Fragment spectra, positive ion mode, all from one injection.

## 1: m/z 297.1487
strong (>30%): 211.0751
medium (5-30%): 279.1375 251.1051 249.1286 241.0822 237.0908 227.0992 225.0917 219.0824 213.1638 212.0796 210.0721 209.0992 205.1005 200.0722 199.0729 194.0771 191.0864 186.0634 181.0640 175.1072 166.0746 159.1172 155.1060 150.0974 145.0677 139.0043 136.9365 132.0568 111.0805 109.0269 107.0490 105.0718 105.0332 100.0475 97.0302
Ion formula C19H21O3+; adduct and structure open. (p = 0.91). Elutes at 165 s.
Fragment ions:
279.1375 C19H19O2+
251.1051 C17H15O2+
249.1286 C18H17O+
237.0908 C16H13O2+
225.0917 C15H13O2+
213.1638 C16H21+
211.0751 C14H11O2+
205.1005 C16H13+
191.0864 C15H11+
181.0640 C13H9O+
159.1172 C12H15+
155.1060 C9H15O2+
132.0568 C9H8O+•
111.0805 C7H11O+
107.0490 C7H7O+
105.0332 C7H5O+

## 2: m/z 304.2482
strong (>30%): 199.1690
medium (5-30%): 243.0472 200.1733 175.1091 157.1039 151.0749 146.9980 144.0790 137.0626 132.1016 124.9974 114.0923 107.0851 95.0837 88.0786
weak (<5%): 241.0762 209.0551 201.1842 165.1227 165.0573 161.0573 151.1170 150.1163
C16H34NO4+; most likely C16H33NO4 as [M+H]+. No structure assigned. Class: Fatty Acyls. (p = 0.90). Elutes at 261 s.
Candidates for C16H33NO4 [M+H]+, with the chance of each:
0.36 2-[bis(2-hydroxyethyl)amino]ethyl decanoate, CCCCCCCCCC(=O)OCCN(CCO)CCO
0.64 other
Fragment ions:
201.1842 C12H25O2+
199.1690 C12H23O2+
151.0749 C9H11O2+
132.1016 C6H14NO2+
114.0923 C6H12NO+
107.0851 C8H11+

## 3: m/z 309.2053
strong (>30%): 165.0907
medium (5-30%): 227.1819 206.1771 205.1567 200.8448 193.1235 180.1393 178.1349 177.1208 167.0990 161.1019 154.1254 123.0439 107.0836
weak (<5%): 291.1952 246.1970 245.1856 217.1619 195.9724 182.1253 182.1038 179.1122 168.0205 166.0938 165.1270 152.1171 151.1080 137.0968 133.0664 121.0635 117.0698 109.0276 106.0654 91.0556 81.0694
Ion formula C18H29O4+; adduct and structure open. (p = 0.90). Elutes at 346 s.
Fragment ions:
193.1235 C12H17O2+
165.0907 C10H13O2+
137.0968 C9H13O+
123.0439 C7H7O2+
117.0698 C9H9+
81.0694 C6H9+

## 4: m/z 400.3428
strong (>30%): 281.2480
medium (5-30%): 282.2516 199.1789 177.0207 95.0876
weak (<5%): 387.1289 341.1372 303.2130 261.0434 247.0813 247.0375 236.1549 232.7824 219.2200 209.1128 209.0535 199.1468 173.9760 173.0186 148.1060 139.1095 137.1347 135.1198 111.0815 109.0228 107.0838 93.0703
Ion formula C23H46NO4+; adduct and structure open. (p = 0.93). Elutes at 350 s.
Fragment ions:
281.2480 C18H33O2+
93.0703 C7H9+

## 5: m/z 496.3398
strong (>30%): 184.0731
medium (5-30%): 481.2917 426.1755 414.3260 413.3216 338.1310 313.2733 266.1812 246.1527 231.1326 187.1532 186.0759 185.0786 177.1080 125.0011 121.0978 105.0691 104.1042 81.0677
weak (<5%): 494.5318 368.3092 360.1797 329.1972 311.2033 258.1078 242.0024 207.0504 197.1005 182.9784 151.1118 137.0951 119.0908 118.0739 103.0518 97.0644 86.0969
Ion formula C24H51NO7P+; adduct and structure open. (p = 0.99). Elutes at 382 s.
Fragment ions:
313.2733 C19H37O3+
184.0731 C5H15NO4P+
151.1118 C10H15O+
137.0951 C9H13O+
105.0691 C8H9+
97.0644 C6H9O+
86.0969 C5H12N+

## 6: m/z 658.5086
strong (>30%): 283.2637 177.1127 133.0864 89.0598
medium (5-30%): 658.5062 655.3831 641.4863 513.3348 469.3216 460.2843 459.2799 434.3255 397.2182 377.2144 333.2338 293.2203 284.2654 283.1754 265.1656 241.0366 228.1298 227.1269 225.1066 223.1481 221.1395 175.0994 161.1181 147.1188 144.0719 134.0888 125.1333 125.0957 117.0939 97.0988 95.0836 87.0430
C33H72NO11+; most likely C33H68O11 as [M+NH4]+. No structure assigned. (p = 0.91). Elutes at 394 s.
Candidates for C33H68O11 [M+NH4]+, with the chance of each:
0.36 C13-Alcohol-10-ethoxylate, CCCCCCCCCCCCCOCCOCCOCCOCCOCCOCCOCCOCCOCCOCCO
0.05 CC(C)CCCCCCCCCCOCCOCCOCCOCCOCCOCCOCCOCCOCCOCCO
0.04 CCCCCCCCCCCC(C)OCCOCCOCCOCCOCCOCCOCCOCCOCCOCCO
0.55 other
Fragment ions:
658.5062 C33H72NO11+ precursor
641.4863 C33H69O11+
459.2799 C20H43O11+
283.2637 C18H35O2+
283.1754 C12H27O7+
265.1656 C12H25O6+
227.1269 C12H19O4+
223.1481 C17H19+
221.1395 C10H21O5+
177.1127 C8H17O4+
175.0994 C11H13NO+•
161.1181 C8H17O3+
133.0864 C6H13O3+
125.1333 C9H17+
125.0957 C8H13O+
89.0598 C4H9O2+

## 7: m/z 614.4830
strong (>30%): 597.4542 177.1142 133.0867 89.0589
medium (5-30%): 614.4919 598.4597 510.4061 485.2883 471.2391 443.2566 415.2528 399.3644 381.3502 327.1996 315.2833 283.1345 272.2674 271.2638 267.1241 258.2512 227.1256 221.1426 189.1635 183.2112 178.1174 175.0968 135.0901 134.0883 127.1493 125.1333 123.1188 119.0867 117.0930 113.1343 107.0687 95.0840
Ion formula C31H68NO10+; adduct and structure open. Class: Organooxygen compounds. (p = 0.98). Elutes at 395 s.
Fragment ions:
597.4542 C31H65O10+
415.2528 C18H39O10+
327.1996 C14H31O8+
271.2638 C17H35O2+
267.1241 C14H19O5+
221.1426 C13H19NO2+•
189.1635 C14H21+
183.2112 C13H27+
177.1142 C11H15NO+•
175.0968 C8H15O4+
133.0867 C6H13O3+
125.1333 C9H17+
89.0589 C4H9O2+

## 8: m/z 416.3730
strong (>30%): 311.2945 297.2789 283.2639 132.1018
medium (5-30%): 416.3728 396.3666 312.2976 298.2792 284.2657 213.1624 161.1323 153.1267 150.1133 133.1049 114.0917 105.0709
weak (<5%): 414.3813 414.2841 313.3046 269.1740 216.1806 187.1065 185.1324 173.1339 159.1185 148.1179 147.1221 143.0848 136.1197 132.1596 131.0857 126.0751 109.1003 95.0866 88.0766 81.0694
Ion formula C24H50NO4+; adduct and structure open. (p = 1.00). Elutes at 409 s.
Fragment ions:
416.3728 C24H50NO4+ precursor
311.2945 C20H39O2+
297.2789 C19H37O2+
283.2639 C18H35O2+
161.1323 C12H17+
153.1267 C10H17O+
150.1133 C6H16NO3+
132.1018 C6H14NO2+
131.0857 C10H11+
114.0917 C6H12NO+
105.0709 C8H9+
95.0866 C7H11+
88.0766 C4H10NO+
81.0694 C6H9+

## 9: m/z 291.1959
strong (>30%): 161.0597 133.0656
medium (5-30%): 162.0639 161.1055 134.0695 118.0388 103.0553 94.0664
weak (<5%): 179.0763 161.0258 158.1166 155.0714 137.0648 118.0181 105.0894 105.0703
Best ion formula, uncertain: C18H27O3+. Another ion of the same compound would help confirm this. (p = 0.65). Elutes at 426 s.
Fragment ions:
161.0597 C10H9O2+
155.0714 C8H11O3+
133.0656 C9H9O+
105.0703 C8H9+
103.0553 C8H7+

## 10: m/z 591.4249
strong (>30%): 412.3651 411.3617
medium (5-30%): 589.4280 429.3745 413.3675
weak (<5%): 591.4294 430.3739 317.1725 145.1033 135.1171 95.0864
C35H59O7+; most likely C35H58O7 as [M+H]+. No structure assigned. (p = 0.93). Elutes at 433 s.
Candidates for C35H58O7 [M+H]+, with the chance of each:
0.47 CCC(CCC(C)C1CCC2C3C(=O)C=C4CC(OC5OC(CO)C(O)C(O)C5O)CCC4(C)C3CCC12C)C(C)C
0.53 other
Fragment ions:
591.4294 C35H59O7+ precursor
429.3745 C29H49O2+
411.3617 C29H47O+

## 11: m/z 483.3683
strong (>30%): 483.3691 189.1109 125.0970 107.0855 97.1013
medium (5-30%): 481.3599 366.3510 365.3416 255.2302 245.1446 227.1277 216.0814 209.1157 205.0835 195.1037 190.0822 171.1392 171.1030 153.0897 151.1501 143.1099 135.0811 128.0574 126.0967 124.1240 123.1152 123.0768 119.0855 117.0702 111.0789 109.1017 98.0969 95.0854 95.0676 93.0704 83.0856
Ion formula C28H51O6+; adduct and structure open. May be an in-source fragment. (p = 0.92). Elutes at 463 s.
Fragment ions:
483.3691 C28H51O6+ precursor
365.3416 C24H45O2+
227.1277 C12H19O4+
171.1392 C10H19O2+
135.0811 C9H11O+
125.0970 C8H13O+
119.0855 C9H11+
117.0702 C9H9+
109.1017 C8H13+
107.0855 C8H11+
97.1013 C7H13+
95.0854 C7H11+
93.0704 C7H9+
83.0856 C6H11+

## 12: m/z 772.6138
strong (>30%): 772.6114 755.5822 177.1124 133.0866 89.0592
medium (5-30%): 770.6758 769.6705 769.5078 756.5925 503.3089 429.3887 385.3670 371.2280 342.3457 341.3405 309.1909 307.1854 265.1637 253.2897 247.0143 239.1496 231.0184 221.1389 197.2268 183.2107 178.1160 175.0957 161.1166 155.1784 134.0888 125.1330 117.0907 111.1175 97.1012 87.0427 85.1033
C40H86NO12+; most likely C40H82O12 as [M+NH4]+. No structure assigned. (p = 0.95). Elutes at 500 s.
Candidates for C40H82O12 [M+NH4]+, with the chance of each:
0.45 CCCCCCCCCCCCCCCCCCOCCOCCOCCOCCOCCOCCOCCOCCOCCOCCOCCO
0.55 other
Fragment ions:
772.6114 C40H86NO12+ precursor
503.3089 C22H47O12+
385.3670 C24H49O3+
371.2280 C16H35O9+
341.3405 C22H45O2+
309.1909 C14H29O7+
265.1637 C12H25O6+
253.2897 C18H37+
239.1496 C10H23O6+
221.1389 C10H21O5+
197.2268 C14H29+
183.2107 C13H27+
177.1124 C8H17O4+
175.0957 C8H15O4+
161.1166 C8H17O3+
133.0866 C6H13O3+
125.1330 C9H17+
117.0907 C6H13O2+
111.1175 C8H15+
97.1012 C7H13+
89.0592 C4H9O2+

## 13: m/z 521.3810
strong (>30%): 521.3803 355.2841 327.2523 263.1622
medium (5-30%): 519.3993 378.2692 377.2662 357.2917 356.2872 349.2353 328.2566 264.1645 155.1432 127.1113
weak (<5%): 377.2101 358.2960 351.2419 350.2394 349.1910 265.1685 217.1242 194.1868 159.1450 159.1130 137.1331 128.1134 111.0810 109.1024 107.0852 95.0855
C29H54NaO6+; most likely C29H54O6 as [M+Na]+. No structure assigned. Class: Glycerolipids. (p = 0.95). Elutes at 545 s.
Fragment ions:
521.3803 C29H54NaO6+ precursor
377.2662 C21H38NaO4+
349.2353 C19H34NaO4+
263.1622 C14H24NaO3+
155.1432 C10H19O+
127.1113 C8H15O+
95.0855 C7H11+

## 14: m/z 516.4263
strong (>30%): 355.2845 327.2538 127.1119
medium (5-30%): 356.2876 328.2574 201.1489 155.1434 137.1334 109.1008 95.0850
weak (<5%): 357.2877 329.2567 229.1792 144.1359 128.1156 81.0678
C29H58NO6+; most likely C29H54O6 as [M+NH4]+. No structure assigned. Class: Glycerolipids. (p = 0.99). Elutes at 548 s.
Fragment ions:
355.2845 C21H39O4+
327.2538 C19H35O4+
201.1489 C11H21O3+
155.1434 C10H19O+
137.1334 C10H17+
127.1119 C8H15O+
109.1008 C8H13+
95.0850 C7H11+

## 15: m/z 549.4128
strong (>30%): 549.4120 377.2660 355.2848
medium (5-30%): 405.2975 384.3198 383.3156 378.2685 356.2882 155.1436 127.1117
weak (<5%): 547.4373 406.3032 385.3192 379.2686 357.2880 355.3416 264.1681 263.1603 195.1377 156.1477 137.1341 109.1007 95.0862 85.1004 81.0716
C31H58NaO6+; most likely C31H58O6 as [M+Na]+. No structure assigned. (p = 0.99). Elutes at 568 s.
Fragment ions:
549.4120 C31H58NaO6+ precursor
405.2975 C23H42NaO4+
377.2660 C21H38NaO4+
355.2848 C21H39O4+
263.1603 C14H24NaO3+
155.1436 C10H19O+
127.1117 C8H15O+
95.0862 C7H11+

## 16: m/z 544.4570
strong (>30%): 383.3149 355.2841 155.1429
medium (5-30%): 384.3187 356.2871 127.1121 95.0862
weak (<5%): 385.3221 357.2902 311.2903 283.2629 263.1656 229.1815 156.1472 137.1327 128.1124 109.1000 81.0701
C31H62NO6+; most likely C31H58O6 as [M+NH4]+. No structure assigned. Class: Glycerolipids. (p = 0.99). Elutes at 569 s.
Fragment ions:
383.3149 C23H43O4+
355.2841 C21H39O4+
155.1429 C10H19O+
127.1121 C8H15O+
95.0862 C7H11+

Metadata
Source: Homo sapiens
MS platform: maXis
Sample metadata: clinical group: transplant recipients, chronic illness; extract: methanol 100%; time: clinic visit; treatment: immunosuppressant therapy after organ transplant; material: face skin swab; method: reverse phase C18, ESI positive, maXis Impact HD; side: Left
Dataset: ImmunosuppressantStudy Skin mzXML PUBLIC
